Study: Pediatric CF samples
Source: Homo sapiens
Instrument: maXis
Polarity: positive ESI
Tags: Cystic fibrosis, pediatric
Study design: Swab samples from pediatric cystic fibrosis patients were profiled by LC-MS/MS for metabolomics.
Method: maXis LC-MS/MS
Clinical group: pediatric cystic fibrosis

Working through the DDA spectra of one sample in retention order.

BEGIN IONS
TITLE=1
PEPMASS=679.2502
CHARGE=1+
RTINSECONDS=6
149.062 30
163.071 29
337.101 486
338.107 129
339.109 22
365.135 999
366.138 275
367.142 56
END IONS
Level 4: C27H42N4O14S | [M+H]+.

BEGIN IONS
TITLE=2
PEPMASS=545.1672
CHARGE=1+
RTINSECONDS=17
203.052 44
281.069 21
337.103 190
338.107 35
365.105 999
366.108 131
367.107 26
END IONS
The ion is C18H34NaO17+. This ion alone may not settle the call.
Peak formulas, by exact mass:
- 203.052 C6H12NaO6+
- 365.105 C12H22NaO11+

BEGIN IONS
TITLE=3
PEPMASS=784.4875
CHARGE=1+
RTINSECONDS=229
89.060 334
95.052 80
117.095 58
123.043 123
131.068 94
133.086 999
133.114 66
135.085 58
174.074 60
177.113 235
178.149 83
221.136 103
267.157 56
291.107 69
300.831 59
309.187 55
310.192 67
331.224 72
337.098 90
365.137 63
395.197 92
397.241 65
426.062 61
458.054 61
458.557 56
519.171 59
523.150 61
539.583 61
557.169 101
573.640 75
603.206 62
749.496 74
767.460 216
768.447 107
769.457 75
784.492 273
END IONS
HO-PEG17-OH, OCCOCCOCCOCCOCCOCCOCCOCCOCCOCCOCCOCCOCCOCCOCCOCCOCCO; C34H70O18, [M+NH4]+. No standard was run. Class: Organooxygen compounds.
Peak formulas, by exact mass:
- 89.060 C4H9O2+ (*CCOCCO)
- 123.043 C7H7O2+
- 133.086 C6H13O3+ (*CCOCCOCCO)
- 177.113 C8H17O4+ (*CCOCCOCCOCCO)
- 267.157 C15H23O4+
- 291.107 C12H19O8+
- 331.224 C21H31O3+
- 337.098 C9H21O13+
- 365.137 C22H21O5+
- 395.197 C28H27O2+
- 397.241 C18H37O9+ (*CCOCCOCCOCCOCCOCCOCCOCCOCCO)
- 767.460 C34H71O18+
- 784.492 C34H74NO18+ (precursor)
Possible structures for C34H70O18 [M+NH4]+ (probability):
- HO-PEG17-OH, OCCOCCOCCOCCOCCOCCOCCOCCOCCOCCOCCOCCOCCOCCOCCOCCOCCO (92%)
- not listed (8%)

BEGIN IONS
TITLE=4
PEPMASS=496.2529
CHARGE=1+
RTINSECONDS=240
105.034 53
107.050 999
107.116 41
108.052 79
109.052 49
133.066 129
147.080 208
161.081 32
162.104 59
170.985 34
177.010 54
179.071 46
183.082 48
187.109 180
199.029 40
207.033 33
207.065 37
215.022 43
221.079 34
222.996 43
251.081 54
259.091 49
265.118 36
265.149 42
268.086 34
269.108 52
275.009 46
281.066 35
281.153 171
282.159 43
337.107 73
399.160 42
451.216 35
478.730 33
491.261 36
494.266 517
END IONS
Likely formula C25H34O9 ([M+NH4]+, ion C25H38NO9+).
Peak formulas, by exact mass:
- 105.034 C7H5O+
- 107.050 C7H7O+
- 147.080 C10H11O+
Possible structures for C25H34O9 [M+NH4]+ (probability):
- OCC1OC(OC(CCc2ccc(O)cc2)CC(O)CCc2ccc(O)cc2)C(O)C(O)C1O (20%)
- OCC1OC(OC(CCCCc2ccc(O)c(O)c2)CCc2ccc(O)cc2)C(O)C(O)C1O (18%)
- OCC1OC(OC(CCc2ccc(O)cc2)C(O)CCCc2ccc(O)cc2)C(O)C(O)C1O (8%)
- not listed (54%)
